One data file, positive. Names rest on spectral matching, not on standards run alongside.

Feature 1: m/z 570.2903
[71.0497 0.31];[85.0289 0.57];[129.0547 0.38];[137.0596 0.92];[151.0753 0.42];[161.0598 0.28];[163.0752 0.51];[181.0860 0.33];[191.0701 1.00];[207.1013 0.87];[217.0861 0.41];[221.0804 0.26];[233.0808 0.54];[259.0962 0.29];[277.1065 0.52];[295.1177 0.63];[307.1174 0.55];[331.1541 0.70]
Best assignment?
C28H44NO11+; most likely C28H40O11 as [M+NH4]+. No structure assigned. (p = 0.90). RT 279 s.
Peak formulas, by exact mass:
  331.1541 C19H23O5+
  307.1174 C16H19O6+
  295.1177 C15H19O6+
  277.1065 C15H17O5+
  259.0962 C15H15O4+
  233.0808 C13H13O4+
  221.0804 C12H13O4+
  217.0861 C13H13O3+
  207.1013 C12H15O3+
  191.0701 C11H11O3+
  181.0860 C10H13O3+
  163.0752 C10H11O2+
  161.0598 C10H9O2+
  151.0753 C9H11O2+
  137.0596 C8H9O2+
  129.0547 C6H9O3+
  85.0289 C4H5O2+
  71.0497 C4H7O+

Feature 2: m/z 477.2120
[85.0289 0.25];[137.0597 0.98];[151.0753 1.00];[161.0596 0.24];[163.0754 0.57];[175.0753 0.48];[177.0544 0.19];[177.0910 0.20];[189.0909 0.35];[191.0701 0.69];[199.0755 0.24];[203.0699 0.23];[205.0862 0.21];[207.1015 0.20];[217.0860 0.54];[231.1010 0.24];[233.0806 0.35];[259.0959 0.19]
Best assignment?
The ion is C25H33O9+. (p = 0.98). RT 276 s.
Peak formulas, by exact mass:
  259.0959 C15H15O4+
  233.0806 C13H13O4+
  231.1010 C14H15O3+
  217.0860 C13H13O3+
  207.1015 C12H15O3+
  205.0862 C12H13O3+
  203.0699 C12H11O3+
  199.0755 C13H11O2+
  191.0701 C11H11O3+
  189.0909 C12H13O2+
  177.0910 C11H13O2+
  177.0544 C10H9O3+
  175.0753 C11H11O2+
  163.0754 C10H11O2+
  161.0596 C10H9O2+
  151.0753 C9H11O2+
  137.0597 C8H9O2+
  85.0289 C4H5O2+

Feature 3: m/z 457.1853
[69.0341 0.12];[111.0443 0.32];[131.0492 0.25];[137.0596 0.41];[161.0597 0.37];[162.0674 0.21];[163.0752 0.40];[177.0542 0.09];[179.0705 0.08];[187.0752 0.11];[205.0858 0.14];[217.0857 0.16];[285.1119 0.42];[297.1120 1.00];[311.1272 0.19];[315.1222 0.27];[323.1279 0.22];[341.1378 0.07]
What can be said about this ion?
The ion is C25H29O8+. (p = 0.93). RT 272 s.
Peak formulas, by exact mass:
  341.1378 C20H21O5+
  323.1279 C20H19O4+
  315.1222 C18H19O5+
  311.1272 C19H19O4+
  297.1120 C18H17O4+
  285.1119 C17H17O4+
  217.0857 C13H13O3+
  205.0858 C12H13O3+
  187.0752 C12H11O2+
  179.0705 C10H11O3+
  177.0542 C10H9O3+
  163.0752 C10H11O2+
  162.0674 C10H10O2+•
  161.0597 C10H9O2+
  137.0596 C8H9O2+
  131.0492 C9H7O+
  111.0443 C6H7O2+
  69.0341 C4H5O+

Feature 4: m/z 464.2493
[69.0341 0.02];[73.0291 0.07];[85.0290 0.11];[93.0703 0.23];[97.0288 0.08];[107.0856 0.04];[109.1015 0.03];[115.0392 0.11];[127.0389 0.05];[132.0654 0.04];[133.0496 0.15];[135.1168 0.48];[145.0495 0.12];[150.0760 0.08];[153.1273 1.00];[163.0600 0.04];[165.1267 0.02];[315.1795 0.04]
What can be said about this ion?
C21H38NO10+; most likely C21H34O10 as [M+NH4]+. No structure assigned. Class: Prenol lipids. (p = 0.99). RT 293 s.
Peak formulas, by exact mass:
  163.0600 C6H11O5+
  153.1273 C10H17O+
  150.0760 C5H12NO4+
  145.0495 C6H9O4+
  135.1168 C10H15+
  133.0496 C5H9O4+
  127.0389 C6H7O3+
  115.0392 C5H7O3+
  107.0856 C8H11+
  97.0288 C5H5O2+
  93.0703 C7H9+
  85.0290 C4H5O2+
  73.0291 C3H5O2+

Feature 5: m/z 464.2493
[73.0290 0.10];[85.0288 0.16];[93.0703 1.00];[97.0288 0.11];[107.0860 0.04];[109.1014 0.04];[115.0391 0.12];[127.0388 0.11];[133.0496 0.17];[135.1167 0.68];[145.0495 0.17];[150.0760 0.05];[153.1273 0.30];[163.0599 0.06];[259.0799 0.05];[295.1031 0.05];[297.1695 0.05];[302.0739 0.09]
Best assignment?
C21H38NO10+; most likely C21H34O10 as [M+NH4]+. No structure assigned. Class: Prenol lipids. (p = 0.98). RT 294 s.
Peak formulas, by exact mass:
  297.1695 C16H25O5+
  295.1031 C11H19O9+
  163.0599 C6H11O5+
  153.1273 C10H17O+
  150.0760 C5H12NO4+
  145.0495 C6H9O4+
  135.1167 C10H15+
  133.0496 C5H9O4+
  127.0388 C6H7O3+
  115.0391 C5H7O3+
  109.1014 C8H13+
  97.0288 C5H5O2+
  93.0703 C7H9+
  85.0288 C4H5O2+
  73.0290 C3H5O2+

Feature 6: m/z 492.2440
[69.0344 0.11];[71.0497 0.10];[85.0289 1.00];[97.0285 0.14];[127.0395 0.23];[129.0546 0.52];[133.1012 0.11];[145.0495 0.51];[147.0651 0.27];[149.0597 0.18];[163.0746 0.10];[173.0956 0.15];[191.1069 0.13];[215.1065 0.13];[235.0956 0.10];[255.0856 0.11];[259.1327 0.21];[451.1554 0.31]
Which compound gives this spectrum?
C22H38NO11+; most likely C22H34O11 as [M+NH4]+. No structure assigned. (p = 0.99). RT 284 s.
Peak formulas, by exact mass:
  259.1327 C16H19O3+
  255.0856 C12H15O6+
  235.0956 C13H15O4+
  215.1065 C14H15O2+
  191.1069 C12H15O2+
  173.0956 C12H13O+
  163.0746 C10H11O2+
  149.0597 C9H9O2+
  147.0651 C6H11O4+
  145.0495 C6H9O4+
  133.1012 C10H13+
  129.0546 C6H9O3+
  127.0395 C6H7O3+
  97.0285 C5H5O2+
  85.0289 C4H5O2+
  71.0497 C4H7O+
  69.0344 C4H5O+

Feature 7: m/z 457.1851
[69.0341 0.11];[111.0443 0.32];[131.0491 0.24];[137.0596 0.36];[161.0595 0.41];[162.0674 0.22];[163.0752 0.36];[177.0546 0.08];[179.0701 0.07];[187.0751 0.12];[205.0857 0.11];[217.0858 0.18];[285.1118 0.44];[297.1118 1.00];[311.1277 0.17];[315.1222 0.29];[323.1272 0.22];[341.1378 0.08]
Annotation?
The ion is C25H29O8+. (p = 0.93). RT 271 s.
Peak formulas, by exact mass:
  341.1378 C20H21O5+
  323.1272 C20H19O4+
  315.1222 C18H19O5+
  311.1277 C19H19O4+
  297.1118 C18H17O4+
  285.1118 C17H17O4+
  217.0858 C13H13O3+
  205.0857 C12H13O3+
  187.0751 C12H11O2+
  179.0701 C10H11O3+
  177.0546 C10H9O3+
  163.0752 C10H11O2+
  162.0674 C10H10O2+•
  161.0595 C10H9O2+
  137.0596 C8H9O2+
  131.0491 C9H7O+
  111.0443 C6H7O2+
  69.0341 C4H5O+

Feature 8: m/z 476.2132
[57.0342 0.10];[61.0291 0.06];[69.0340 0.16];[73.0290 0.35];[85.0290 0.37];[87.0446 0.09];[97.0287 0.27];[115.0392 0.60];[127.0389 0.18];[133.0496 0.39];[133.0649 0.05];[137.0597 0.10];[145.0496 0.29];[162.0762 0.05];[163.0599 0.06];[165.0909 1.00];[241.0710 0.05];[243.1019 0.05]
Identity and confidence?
C21H34NO11+; most likely C21H30O11 as [M+NH4]+. No structure assigned. (p = 0.99). RT 291 s.
Structure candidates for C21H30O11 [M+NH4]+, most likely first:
  0.44 Gein, C=CCc1ccc(OC2OC(COC3OCC(O)C(O)C3O)C(O)C(O)C2O)c(OC)c1
  0.56 not listed
Peak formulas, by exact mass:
  243.1019 C15H15O3+
  241.0710 C11H13O6+
  165.0909 C10H13O2+
  163.0599 C6H11O5+
  162.0762 C6H12NO4+
  145.0496 C6H9O4+
  137.0597 C8H9O2+
  133.0649 C9H9O+
  133.0496 C5H9O4+
  127.0389 C6H7O3+
  115.0392 C5H7O3+
  97.0287 C5H5O2+
  87.0446 C4H7O2+
  85.0290 C4H5O2+
  73.0290 C3H5O2+
  69.0340 C4H5O+
  61.0291 C2H5O2+
  57.0342 C3H5O+

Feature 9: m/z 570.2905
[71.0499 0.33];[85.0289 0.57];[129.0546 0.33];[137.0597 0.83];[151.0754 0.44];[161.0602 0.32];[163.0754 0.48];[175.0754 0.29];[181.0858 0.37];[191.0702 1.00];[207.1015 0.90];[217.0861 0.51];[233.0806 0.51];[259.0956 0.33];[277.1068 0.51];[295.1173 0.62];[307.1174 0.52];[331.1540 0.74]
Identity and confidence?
C28H44NO11+; most likely C28H40O11 as [M+NH4]+. No structure assigned. (p = 0.90). RT 275 s.
Peak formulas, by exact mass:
  331.1540 C19H23O5+
  307.1174 C16H19O6+
  295.1173 C15H19O6+
  277.1068 C15H17O5+
  259.0956 C15H15O4+
  233.0806 C13H13O4+
  217.0861 C13H13O3+
  207.1015 C12H15O3+
  191.0702 C11H11O3+
  181.0858 C10H13O3+
  175.0754 C11H11O2+
  163.0754 C10H11O2+
  161.0602 C10H9O2+
  151.0754 C9H11O2+
  137.0597 C8H9O2+
  129.0546 C6H9O3+
  85.0289 C4H5O2+
  71.0499 C4H7O+

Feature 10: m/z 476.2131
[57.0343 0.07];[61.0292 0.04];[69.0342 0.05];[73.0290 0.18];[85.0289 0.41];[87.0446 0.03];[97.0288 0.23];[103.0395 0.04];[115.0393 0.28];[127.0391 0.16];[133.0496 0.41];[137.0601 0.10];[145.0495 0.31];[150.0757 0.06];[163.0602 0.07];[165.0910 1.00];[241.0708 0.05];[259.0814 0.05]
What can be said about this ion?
C21H34NO11+; most likely C21H30O11 as [M+NH4]+. No structure assigned. Class: Organooxygen compounds. (p = 0.99). RT 286 s.
Structure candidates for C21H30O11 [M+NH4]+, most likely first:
  0.44 Gein, C=CCc1ccc(OC2OC(COC3OCC(O)C(O)C3O)C(O)C(O)C2O)c(OC)c1
  0.56 not listed
Peak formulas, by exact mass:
  259.0814 C11H15O7+
  241.0708 C11H13O6+
  165.0910 C10H13O2+
  163.0602 C6H11O5+
  150.0757 C5H12NO4+
  145.0495 C6H9O4+
  137.0601 C8H9O2+
  133.0496 C5H9O4+
  127.0391 C6H7O3+
  115.0393 C5H7O3+
  97.0288 C5H5O2+
  85.0289 C4H5O2+
  73.0290 C3H5O2+
  69.0342 C4H5O+
  57.0343 C3H5O+

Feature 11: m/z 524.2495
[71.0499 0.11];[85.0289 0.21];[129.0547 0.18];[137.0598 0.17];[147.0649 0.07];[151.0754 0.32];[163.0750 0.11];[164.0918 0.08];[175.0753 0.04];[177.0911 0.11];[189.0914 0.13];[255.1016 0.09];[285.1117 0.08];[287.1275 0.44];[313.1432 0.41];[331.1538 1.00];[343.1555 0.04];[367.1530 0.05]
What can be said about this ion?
[M+NH4]+ of C26H34O10. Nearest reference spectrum Icariside E4, COc1cc(C2Oc3c(OC)cc(CCCO)cc3C2CO)ccc1OC1OC(C)C(O)C(O)C1O; the fit is partial, so an isomer is as likely. Belongs to Phenylpropanoids and polyketides / 2-arylbenzofuran flavonoids. RT 288 s.
Peak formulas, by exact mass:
  343.1555 C20H23O5+
  331.1538 C19H23O5+
  313.1432 C19H21O4+
  287.1275 C17H19O4+
  177.0911 C11H13O2+
  175.0753 C11H11O2+
  164.0918 C6H14NO4+
  163.0750 C10H11O2+
  151.0754 C9H11O2+
  147.0649 C6H11O4+
  137.0598 C8H9O2+
  129.0547 C6H9O3+
  85.0289 C4H5O2+
  71.0499 C4H7O+

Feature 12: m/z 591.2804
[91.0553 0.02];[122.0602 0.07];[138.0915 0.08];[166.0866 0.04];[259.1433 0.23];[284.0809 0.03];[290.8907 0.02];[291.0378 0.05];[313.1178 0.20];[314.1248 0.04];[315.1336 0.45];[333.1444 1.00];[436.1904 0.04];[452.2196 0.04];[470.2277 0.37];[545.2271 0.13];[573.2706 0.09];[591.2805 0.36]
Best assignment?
C32H39N4O7+; most likely C32H38N4O7 as [M+H]+. No structure assigned. (p = 0.93). RT 281 s.
Peak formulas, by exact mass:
  591.2805 C32H39N4O7+ precursor
  573.2706 C32H37N4O6+ (loss of H2O)
  545.2271 C31H33N2O7+ (loss of CH6N2)
  470.2277 C25H32N3O6+
  452.2196 C25H30N3O5+
  333.1444 C17H21N2O5+
  315.1336 C17H19N2O4+
  313.1178 C17H17N2O4+
  259.1433 C15H19N2O2+
  138.0915 C8H12NO+
  122.0602 C7H8NO+

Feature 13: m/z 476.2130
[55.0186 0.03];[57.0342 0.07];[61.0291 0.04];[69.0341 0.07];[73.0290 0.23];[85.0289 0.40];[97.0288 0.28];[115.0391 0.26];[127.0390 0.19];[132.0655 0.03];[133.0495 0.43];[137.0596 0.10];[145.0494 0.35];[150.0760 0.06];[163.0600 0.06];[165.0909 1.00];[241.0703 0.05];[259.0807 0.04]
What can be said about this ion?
C21H34NO11+; most likely C21H30O11 as [M+NH4]+. No structure assigned. Class: Organooxygen compounds. (p = 1.00). RT 285 s.
Structure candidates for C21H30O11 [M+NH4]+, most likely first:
  0.44 Gein, C=CCc1ccc(OC2OC(COC3OCC(O)C(O)C3O)C(O)C(O)C2O)c(OC)c1
  0.56 not listed
Peak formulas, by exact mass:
  241.0703 C11H13O6+
  165.0909 C10H13O2+
  163.0600 C6H11O5+
  150.0760 C5H12NO4+
  145.0494 C6H9O4+
  137.0596 C8H9O2+
  133.0495 C5H9O4+
  127.0390 C6H7O3+
  115.0391 C5H7O3+
  97.0288 C5H5O2+
  85.0289 C4H5O2+
  73.0290 C3H5O2+
  69.0341 C4H5O+
  57.0342 C3H5O+

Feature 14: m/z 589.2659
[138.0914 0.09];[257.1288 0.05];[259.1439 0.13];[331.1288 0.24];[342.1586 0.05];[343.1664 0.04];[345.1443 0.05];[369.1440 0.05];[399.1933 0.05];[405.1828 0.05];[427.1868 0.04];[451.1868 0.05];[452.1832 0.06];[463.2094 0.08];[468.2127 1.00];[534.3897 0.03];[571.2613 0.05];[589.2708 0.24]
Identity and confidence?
C32H37N4O7+; most likely C32H36N4O7 as [M+H]+. No structure assigned. Class: Tetrapyrroles and derivatives. (p = 0.97). RT 290 s.
Peak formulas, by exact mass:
  589.2708 C32H37N4O7+ precursor
  468.2127 C25H30N3O6+
  452.1832 C24H26N3O6+
  451.1868 C25H27N2O6+
  427.1868 C23H27N2O6+
  405.1828 C24H25N2O4+
  399.1933 C22H27N2O5+
  369.1440 C20H21N2O5+
  345.1443 C18H21N2O5+
  343.1664 C19H23N2O4+
  331.1288 C17H19N2O5+
  259.1439 C15H19N2O2+
  257.1288 C15H17N2O2+
  138.0914 C8H12NO+

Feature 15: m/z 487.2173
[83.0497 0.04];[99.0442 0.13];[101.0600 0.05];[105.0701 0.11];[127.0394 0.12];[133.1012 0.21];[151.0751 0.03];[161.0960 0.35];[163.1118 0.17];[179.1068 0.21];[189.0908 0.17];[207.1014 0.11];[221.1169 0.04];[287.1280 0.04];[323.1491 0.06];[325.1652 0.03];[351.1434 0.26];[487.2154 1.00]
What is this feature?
The ion is C23H35O11+. (p = 0.96). RT 283 s.
Peak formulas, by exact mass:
  487.2154 C23H35O11+ precursor
  351.1434 C18H23O7+
  325.1652 C17H25O6+
  323.1491 C17H23O6+
  221.1169 C13H17O3+
  207.1014 C12H15O3+
  189.0908 C12H13O2+
  179.1068 C11H15O2+
  163.1118 C11H15O+
  161.0960 C11H13O+
  151.0751 C9H11O2+
  133.1012 C10H13+
  127.0394 C6H7O3+
  105.0701 C8H9+
  101.0600 C5H9O2+
  99.0442 C5H7O2+
  83.0497 C5H7O+

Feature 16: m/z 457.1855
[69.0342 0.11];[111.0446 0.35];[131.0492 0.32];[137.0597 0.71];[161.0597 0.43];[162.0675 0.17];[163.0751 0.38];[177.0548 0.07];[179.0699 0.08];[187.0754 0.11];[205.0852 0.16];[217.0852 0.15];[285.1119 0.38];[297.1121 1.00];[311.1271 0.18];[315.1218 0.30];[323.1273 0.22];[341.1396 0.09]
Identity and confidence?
The ion is C25H29O8+. (p = 0.93). RT 273 s.
Peak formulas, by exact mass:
  341.1396 C20H21O5+
  323.1273 C20H19O4+
  315.1218 C18H19O5+
  311.1271 C19H19O4+
  297.1121 C18H17O4+
  285.1119 C17H17O4+
  217.0852 C13H13O3+
  205.0852 C12H13O3+
  187.0754 C12H11O2+
  179.0699 C10H11O3+
  177.0548 C10H9O3+
  163.0751 C10H11O2+
  162.0675 C10H10O2+•
  161.0597 C10H9O2+
  137.0597 C8H9O2+
  131.0492 C9H7O+
  111.0446 C6H7O2+
  69.0342 C4H5O+

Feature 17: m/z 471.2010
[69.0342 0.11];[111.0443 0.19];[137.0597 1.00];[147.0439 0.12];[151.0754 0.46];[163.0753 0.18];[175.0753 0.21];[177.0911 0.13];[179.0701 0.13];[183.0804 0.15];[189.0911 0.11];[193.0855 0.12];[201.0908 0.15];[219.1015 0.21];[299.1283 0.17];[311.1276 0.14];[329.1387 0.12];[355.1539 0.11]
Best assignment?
The ion is C26H31O8+. (p = 0.97). RT 276 s.
Peak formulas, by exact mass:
  355.1539 C21H23O5+
  329.1387 C19H21O5+
  311.1276 C19H19O4+
  299.1283 C18H19O4+
  219.1015 C13H15O3+
  201.0908 C13H13O2+
  193.0855 C11H13O3+
  189.0911 C12H13O2+
  183.0804 C13H11O+
  179.0701 C10H11O3+
  177.0911 C11H13O2+
  175.0753 C11H11O2+
  163.0753 C10H11O2+
  151.0754 C9H11O2+
  147.0439 C9H7O2+
  137.0597 C8H9O2+
  111.0443 C6H7O2+
  69.0342 C4H5O+

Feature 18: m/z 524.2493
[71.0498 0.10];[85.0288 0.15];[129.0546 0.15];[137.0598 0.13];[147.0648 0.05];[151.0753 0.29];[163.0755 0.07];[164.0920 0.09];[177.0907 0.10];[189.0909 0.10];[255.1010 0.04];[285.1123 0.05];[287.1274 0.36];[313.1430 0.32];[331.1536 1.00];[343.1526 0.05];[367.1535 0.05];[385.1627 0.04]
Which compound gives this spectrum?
Putatively Icariside E4 (C26H34O10, [M+NH4]+): COc1cc(C2Oc3c(OC)cc(CCCO)cc3C2CO)ccc1OC1OC(C)C(O)C(O)C1O Regioisomers cannot be ruled out by MS2. Belongs to 2-arylbenzofuran flavonoids. RT 289 s.
Peak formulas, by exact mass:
  343.1526 C20H23O5+
  331.1536 C19H23O5+
  313.1430 C19H21O4+
  287.1274 C17H19O4+
  177.0907 C11H13O2+
  164.0920 C6H14NO4+
  163.0755 C10H11O2+
  151.0753 C9H11O2+
  147.0648 C6H11O4+
  137.0598 C8H9O2+
  129.0546 C6H9O3+
  85.0288 C4H5O2+
  71.0498 C4H7O+

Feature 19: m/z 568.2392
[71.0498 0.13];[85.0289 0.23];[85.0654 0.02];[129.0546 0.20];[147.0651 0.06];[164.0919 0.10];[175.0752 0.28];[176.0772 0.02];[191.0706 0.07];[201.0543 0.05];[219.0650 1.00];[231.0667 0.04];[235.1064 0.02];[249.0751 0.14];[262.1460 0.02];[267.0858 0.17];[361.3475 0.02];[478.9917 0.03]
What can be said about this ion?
C27H38NO12+; most likely C27H34O12 as [M+NH4]+. No structure assigned. Class: Lignan glycosides. (p = 0.99). RT 289 s.
Peak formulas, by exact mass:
  267.0858 C13H15O6+
  249.0751 C13H13O5+
  219.0650 C12H11O4+
  201.0543 C12H9O3+
  191.0706 C11H11O3+
  175.0752 C11H11O2+
  164.0919 C6H14NO4+
  147.0651 C6H11O4+
  129.0546 C6H9O3+
  85.0289 C4H5O2+
  71.0498 C4H7O+

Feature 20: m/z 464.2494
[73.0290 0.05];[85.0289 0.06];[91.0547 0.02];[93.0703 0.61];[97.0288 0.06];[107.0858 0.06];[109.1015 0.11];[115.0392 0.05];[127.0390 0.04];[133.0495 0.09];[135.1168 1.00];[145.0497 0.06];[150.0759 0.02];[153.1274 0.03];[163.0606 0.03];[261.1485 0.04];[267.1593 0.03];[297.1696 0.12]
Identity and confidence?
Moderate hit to [(1S,5R)-6,6-Dimethylbicyclo[3.1.1]hept-2-en-2-yl]methyl 6-O-alpha-L-arabinopyranosyl-beta-D-glucopyranoside, CC1(C)C2CC=C(COC3OC(COC4OCC(O)C(O)C4O)C(O)C(O)C3O)C1C2; C21H34O10 as [M+NH4]+. The formula is firmer than the structure. Class: Lipids and lipid-like molecules > Prenol lipids. RT 295 s.
Peak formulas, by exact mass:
  297.1696 C16H25O5+
  267.1593 C15H23O4+
  163.0606 C6H11O5+
  153.1274 C10H17O+
  150.0759 C5H12NO4+
  145.0497 C6H9O4+
  135.1168 C10H15+
  133.0495 C5H9O4+
  127.0390 C6H7O3+
  115.0392 C5H7O3+
  107.0858 C8H11+
  97.0288 C5H5O2+
  93.0703 C7H9+
  91.0547 C7H7+
  85.0289 C4H5O2+
  73.0290 C3H5O2+

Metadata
Organism or sample type: Pinus strobus
Acquired on: Orbitrap Fusion
Sample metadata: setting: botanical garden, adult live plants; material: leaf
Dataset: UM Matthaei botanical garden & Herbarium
Keywords: Plant peptides
